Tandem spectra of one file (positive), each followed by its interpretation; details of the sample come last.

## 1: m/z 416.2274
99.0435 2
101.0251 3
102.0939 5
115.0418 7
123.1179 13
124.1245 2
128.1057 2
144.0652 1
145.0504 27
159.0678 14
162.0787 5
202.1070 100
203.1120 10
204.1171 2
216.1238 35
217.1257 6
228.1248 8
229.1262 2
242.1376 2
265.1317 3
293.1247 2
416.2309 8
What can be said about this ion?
Ion C20H34NO8+, likely [M+H]+ of C20H33NO8; structure open. Eluted at 172 s.
Assigned peaks: 123.1179 = C9H15+ | 145.0504 = C6H9O4+ | 159.0678 = C10H9NO+• | 202.1070 = C9H16NO4+ | 216.1238 = C10H18NO4+ | 228.1248 = C11H18NO4+ | 416.2309 = C20H34NO8+ precursor
Possible structures for C20H33NO8 [M+H]+ (probability): COC(=O)CCC(=O)OC1CC(C)(C)N(CCOC(=O)CCC(=O)O)C(C)(C)C1 (in silico) (21%) | something else (79%)

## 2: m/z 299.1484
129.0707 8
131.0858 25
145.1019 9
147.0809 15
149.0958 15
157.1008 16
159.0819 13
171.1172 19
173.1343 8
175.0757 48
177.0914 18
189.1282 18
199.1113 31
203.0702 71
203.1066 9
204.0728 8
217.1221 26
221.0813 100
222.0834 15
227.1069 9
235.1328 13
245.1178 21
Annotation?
[M+H]+, C15H22O6, CC(C)C1CCC2(O)COC(=O)C2C1C=C(CO)C(=O)O, Hydroheptilidic-acid [level 2]. Compound class: Lipids and lipid-like molecules > Prenol lipids. Eluted at 190 s.
Assigned peaks: 129.0707 = C10H9+ | 131.0858 = C10H11+ | 145.1019 = C11H13+ | 147.0809 = C10H11O+ | 149.0958 = C10H13O+ | 157.1008 = C12H13+ | 171.1172 = C13H15+ | 177.0914 = C11H13O2+ | 189.1282 = C13H17O+ | 199.1113 = C14H15O+ | 203.0702 = C12H11O3+ | 217.1221 = C14H17O2+ | 221.0813 = C12H13O4+ | 227.1069 = C15H15O2+ | 235.1328 = C14H19O3+ | 245.1178 = C15H17O3+

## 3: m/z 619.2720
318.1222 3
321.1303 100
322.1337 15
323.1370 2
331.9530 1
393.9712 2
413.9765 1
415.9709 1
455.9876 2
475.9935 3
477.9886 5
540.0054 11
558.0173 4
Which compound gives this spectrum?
Ion formula C30H44NaO12+; adduct and structure open. Eluted at 191 s.
Assigned peaks: 321.1303 = C15H22NaO6+

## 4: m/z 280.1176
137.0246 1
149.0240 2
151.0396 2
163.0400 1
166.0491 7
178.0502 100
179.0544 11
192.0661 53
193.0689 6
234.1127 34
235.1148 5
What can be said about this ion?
Ion C14H18NO5+, likely [M+H]+ of C14H17NO5; structure open. Likely class: Carboxylic acids and derivatives. Eluted at 214 s.
Assigned peaks: 178.0502 = C9H8NO3+ | 192.0661 = C10H10NO3+ | 234.1127 = C13H16NO3+
Possible structures for C14H17NO5 [M+H]+ (probability): CC(C)CC(C(=O)O)N1Cc2c(O)cc(O)cc2C1=O (in silico) (22%) | something else (78%)

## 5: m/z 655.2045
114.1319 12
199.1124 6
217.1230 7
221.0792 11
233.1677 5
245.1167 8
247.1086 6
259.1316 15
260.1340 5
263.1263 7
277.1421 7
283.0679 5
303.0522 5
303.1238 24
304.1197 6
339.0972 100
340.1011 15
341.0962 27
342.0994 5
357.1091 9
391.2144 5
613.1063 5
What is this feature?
Ion formula C30H42Cl2NaO10+; adduct and structure open. Eluted at 258 s.
Assigned peaks: 199.1124 = C14H15O+ | 217.1230 = C14H17O2+ | 221.0792 = C10H14NaO4+ | 233.1677 = C13H26ClO+ | 245.1167 = C15H17O3+ | 259.1316 = C14H20NaO3+ | 263.1263 = C13H20NaO4+ | 277.1421 = C14H22NaO4+ | 283.0679 = C9H15O10+ | 303.1238 = C17H19O5+ | 339.0972 = C15H21ClNaO5+

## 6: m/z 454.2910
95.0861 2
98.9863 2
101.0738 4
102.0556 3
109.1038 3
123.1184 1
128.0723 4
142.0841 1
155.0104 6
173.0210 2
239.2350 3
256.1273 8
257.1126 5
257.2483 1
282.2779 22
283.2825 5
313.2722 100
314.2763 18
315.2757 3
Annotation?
Lipid: LPE 16:0 (C21H44NO7P, [M+H]+). Branching and the place of the chain on the backbone are not determined. Eluted at 357 s.
Assigned peaks: 155.0104 = C3H8O5P+

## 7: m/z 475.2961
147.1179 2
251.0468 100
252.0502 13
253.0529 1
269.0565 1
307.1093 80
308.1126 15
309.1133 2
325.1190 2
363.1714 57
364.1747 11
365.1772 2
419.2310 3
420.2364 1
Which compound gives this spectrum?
Ion C28H44O4P+, likely [M+H]+ of C28H43O4P; structure open. Likely class: Organic phosphoric acids and derivatives. Eluted at 424 s.
Assigned peaks: 251.0468 = C12H12O4P+ | 307.1093 = C16H20O4P+ | 363.1714 = C20H28O4P+
Possible structures for C28H43O4P [M+H]+ (probability): bis(2,4-ditert-butylphenyl) hydrogen phosphate, CC(C)(C)c1ccc(OP(=O)(O)Oc2ccc(C(C)(C)C)cc2C(C)(C)C)c(C(C)(C)C)c1 (30%) | bis(2,6-ditert-butylphenyl) hydrogen phosphate, CC(C)(C)c1cccc(C(C)(C)C)c1OP(=O)(O)Oc1c(C(C)(C)C)cccc1C(C)(C)C (7%) | CC(C)(C)CC(C)(C)c1ccc(OP(=O)(O)Oc2ccc(C(C)(C)CC(C)(C)C)cc2)cc1 (4%) | bis(3,5-ditert-butylphenyl) hydrogen phosphate, CC(C)(C)c1cc(OP(=O)(O)Oc2cc(C(C)(C)C)cc(C(C)(C)C)c2)cc(C(C)(C)C)c1 (3%) | something else (56%)

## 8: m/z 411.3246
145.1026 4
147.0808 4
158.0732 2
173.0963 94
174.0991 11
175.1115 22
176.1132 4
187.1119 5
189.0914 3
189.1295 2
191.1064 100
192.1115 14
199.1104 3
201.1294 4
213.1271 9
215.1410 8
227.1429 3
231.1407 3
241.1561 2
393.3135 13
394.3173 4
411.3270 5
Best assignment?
Ion formula C28H43O2+; adduct and structure open. Likely class: Steroids and steroid derivatives. Eluted at 465 s.
Assigned peaks: 173.0963 = C12H13O+ | 175.1115 = C12H15O+ | 187.1119 = C13H15O+ | 191.1064 = C12H15O2+ | 213.1271 = C15H17O+ | 411.3270 = C28H43O2+ precursor

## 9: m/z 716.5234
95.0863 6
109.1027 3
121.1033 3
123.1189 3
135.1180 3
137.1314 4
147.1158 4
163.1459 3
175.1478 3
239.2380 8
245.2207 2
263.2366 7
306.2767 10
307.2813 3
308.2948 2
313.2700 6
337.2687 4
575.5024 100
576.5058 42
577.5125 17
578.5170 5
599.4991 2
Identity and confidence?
Level 3: PE 34:2 | C39H74NO8P | [M+H]+. Only the total of carbons and double bonds is known. Eluted at 485 s.
Assigned peaks: 95.0863 = C7H11+ | 239.2380 = C16H31O+ | 263.2366 = C18H31O+ | 575.5024 = C37H67O4+

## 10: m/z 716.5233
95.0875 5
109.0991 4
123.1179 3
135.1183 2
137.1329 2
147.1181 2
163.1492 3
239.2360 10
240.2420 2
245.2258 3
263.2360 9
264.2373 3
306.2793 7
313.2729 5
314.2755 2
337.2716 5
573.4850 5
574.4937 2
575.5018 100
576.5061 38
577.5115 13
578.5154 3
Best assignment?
Lipid: PE 34:2 (C39H74NO8P, [M+H]+). Only the total of carbons and double bonds is known. Eluted at 491 s.
Assigned peaks: 263.2360 = C18H31O+ | 306.2793 = C20H36NO+ | 313.2729 = C19H37O3+ | 575.5018 = C37H67O4+

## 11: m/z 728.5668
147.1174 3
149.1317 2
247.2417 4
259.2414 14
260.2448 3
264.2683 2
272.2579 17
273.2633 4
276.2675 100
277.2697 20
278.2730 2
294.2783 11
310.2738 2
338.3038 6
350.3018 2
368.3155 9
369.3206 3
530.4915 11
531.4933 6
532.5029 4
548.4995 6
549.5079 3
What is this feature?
[M+H]+ of HexCer 35:2;O3, C41H77NO9. Eluted at 527 s.
Assigned peaks: 247.2417 = C18H31+ | 259.2414 = C19H31+ | 272.2579 = C16H34NO2+ | 276.2675 = C19H34N+ | 294.2783 = C19H36NO+ | 368.3155 = C22H42NO3+ | 531.4933 = C39H63+

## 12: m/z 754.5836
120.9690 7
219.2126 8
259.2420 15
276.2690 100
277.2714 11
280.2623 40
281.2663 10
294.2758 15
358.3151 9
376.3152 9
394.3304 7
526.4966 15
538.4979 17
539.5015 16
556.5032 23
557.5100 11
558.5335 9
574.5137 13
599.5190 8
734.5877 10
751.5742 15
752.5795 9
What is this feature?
Ion C43H80NO9+, likely [M+H]+ of C43H79NO9; structure open. Eluted at 547 s.
Assigned peaks: 259.2420 = C19H31+ | 276.2690 = C19H34N+ | 394.3304 = C24H44NO3+ | 539.5015 = C34H67O4+ | 556.5032 = C41H64+• | 557.5100 = C41H65+ | 574.5137 = C41H66O+•

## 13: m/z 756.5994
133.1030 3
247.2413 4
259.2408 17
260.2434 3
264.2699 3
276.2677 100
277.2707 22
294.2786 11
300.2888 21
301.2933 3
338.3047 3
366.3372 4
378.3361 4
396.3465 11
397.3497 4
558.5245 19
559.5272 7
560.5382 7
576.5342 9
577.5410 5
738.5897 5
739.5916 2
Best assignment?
Ion C43H82NO9+, likely [M+H]+ of C43H81NO9; structure open. Likely class: Sphingolipids. Eluted at 554 s.
Assigned peaks: 247.2413 = C18H31+ | 276.2677 = C19H34N+ | 294.2786 = C19H36NO+ | 300.2888 = C18H38NO2+ | 396.3465 = C24H46NO3+ | 558.5245 = C37H68NO2+ | 560.5382 = C37H70NO2+ | 576.5342 = C37H70NO3+ | 738.5897 = C43H80NO8+

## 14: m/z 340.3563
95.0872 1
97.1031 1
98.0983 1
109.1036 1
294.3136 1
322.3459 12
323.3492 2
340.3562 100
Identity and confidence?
Ion C22H46NO+, likely [M+H]+ of C22H45NO; structure open. Eluted at 569 s.
Assigned peaks: 322.3459 = C22H44N+ | 340.3562 = C22H46NO+ precursor
Possible structures for C22H45NO [M+H]+ (probability): 2-[[(Z)-icos-11-enyl]amino]ethanol, CCCCCCCCC=CCCCCCCCCCCNCCO (28%) | 3-(nonadec-1-enylamino)propan-1-ol, CCCCCCCCCCCCCCCCCC=CNCCCO (6%) | CCCCCCCCCCCCCCCCC1CCC(O)C(C)N1 (in silico) (3%) | something else (63%)

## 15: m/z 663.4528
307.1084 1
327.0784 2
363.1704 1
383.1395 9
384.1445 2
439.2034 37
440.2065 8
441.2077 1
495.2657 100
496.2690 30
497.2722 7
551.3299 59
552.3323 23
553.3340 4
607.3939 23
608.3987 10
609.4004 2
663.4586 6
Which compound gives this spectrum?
Tris(2,4-di-tert-butylphenyl)phosphate, C42H63O4P, [M+H]+, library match (level 2). SMILES CC(C)(C)c1ccc(OP(=O)(Oc2ccc(C(C)(C)C)cc2C(C)(C)C)Oc2ccc(C(C)(C)C)cc2C(C)(C)C)c(C(C)(C)C)c1. (Organic phosphoric acids and derivatives). Eluted at 614 s.
Assigned peaks: 327.0784 = C18H16O4P+ | 383.1395 = C22H24O4P+ | 439.2034 = C26H32O4P+ | 495.2657 = C30H40O4P+ | 551.3299 = C34H48O4P+ | 607.3939 = C38H56O4P+ | 663.4586 = C42H64O4P+ precursor

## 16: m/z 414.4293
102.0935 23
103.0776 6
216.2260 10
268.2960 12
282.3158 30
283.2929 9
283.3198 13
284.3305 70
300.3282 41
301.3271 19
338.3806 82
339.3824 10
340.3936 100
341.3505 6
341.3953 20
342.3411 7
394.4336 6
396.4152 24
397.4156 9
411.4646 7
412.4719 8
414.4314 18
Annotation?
Ion formula C26H56NO2+; adduct and structure open. Eluted at 628 s.
Assigned peaks: 282.3158 = C19H40N+ | 284.3305 = C19H42N+ | 300.3282 = C19H42NO+ | 338.3806 = C23H48N+ | 340.3936 = C23H50N+ | 414.4314 = C26H56NO2+ precursor

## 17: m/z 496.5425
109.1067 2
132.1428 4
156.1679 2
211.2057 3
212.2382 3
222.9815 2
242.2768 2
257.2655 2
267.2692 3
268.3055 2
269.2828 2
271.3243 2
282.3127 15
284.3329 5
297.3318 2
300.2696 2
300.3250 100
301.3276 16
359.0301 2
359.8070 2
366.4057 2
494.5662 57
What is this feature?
Ion formula C33H70NO+; adduct and structure open. Eluted at 673 s.
Assigned peaks: 284.3329 = C19H42N+ | 300.3250 = C19H42NO+

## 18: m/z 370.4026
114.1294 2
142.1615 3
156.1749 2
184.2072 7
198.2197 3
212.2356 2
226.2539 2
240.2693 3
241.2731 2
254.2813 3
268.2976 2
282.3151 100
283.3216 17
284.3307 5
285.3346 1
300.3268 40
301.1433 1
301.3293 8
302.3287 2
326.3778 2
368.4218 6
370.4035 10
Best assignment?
Ion formula C24H52NO+; adduct and structure open. Likely class: Organonitrogen compounds. Eluted at 678 s.
Assigned peaks: 184.2072 = C12H26N+ | 282.3151 = C19H40N+ | 284.3307 = C19H42N+ | 300.3268 = C19H42NO+ | 370.4035 = C24H52NO+ precursor

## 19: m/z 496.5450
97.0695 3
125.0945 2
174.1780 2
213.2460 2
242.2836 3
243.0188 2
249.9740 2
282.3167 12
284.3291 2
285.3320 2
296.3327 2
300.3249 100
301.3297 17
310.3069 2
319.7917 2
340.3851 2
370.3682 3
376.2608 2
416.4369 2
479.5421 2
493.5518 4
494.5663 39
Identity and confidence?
Ion formula C33H70NO+; adduct and structure open. Eluted at 706 s.
Assigned peaks: 282.3167 = C19H40N+ | 300.3249 = C19H42NO+

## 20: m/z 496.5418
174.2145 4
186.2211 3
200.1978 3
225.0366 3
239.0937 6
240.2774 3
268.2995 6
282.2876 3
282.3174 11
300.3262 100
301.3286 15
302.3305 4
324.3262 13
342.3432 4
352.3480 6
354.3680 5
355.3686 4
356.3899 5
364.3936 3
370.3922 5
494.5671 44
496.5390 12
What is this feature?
Ion formula C33H70NO+; adduct and structure open. Eluted at 710 s.
Assigned peaks: 268.2995 = C18H38N+ | 282.3174 = C19H40N+ | 300.3262 = C19H42NO+ | 356.3899 = C23H50NO+

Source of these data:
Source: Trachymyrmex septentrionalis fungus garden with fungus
Instrument: maXis
Material: fungus garden
Strain: JKS1884
Method: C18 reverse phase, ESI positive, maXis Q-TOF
Extract: dichloromethane-methanol 2:1
Dataset: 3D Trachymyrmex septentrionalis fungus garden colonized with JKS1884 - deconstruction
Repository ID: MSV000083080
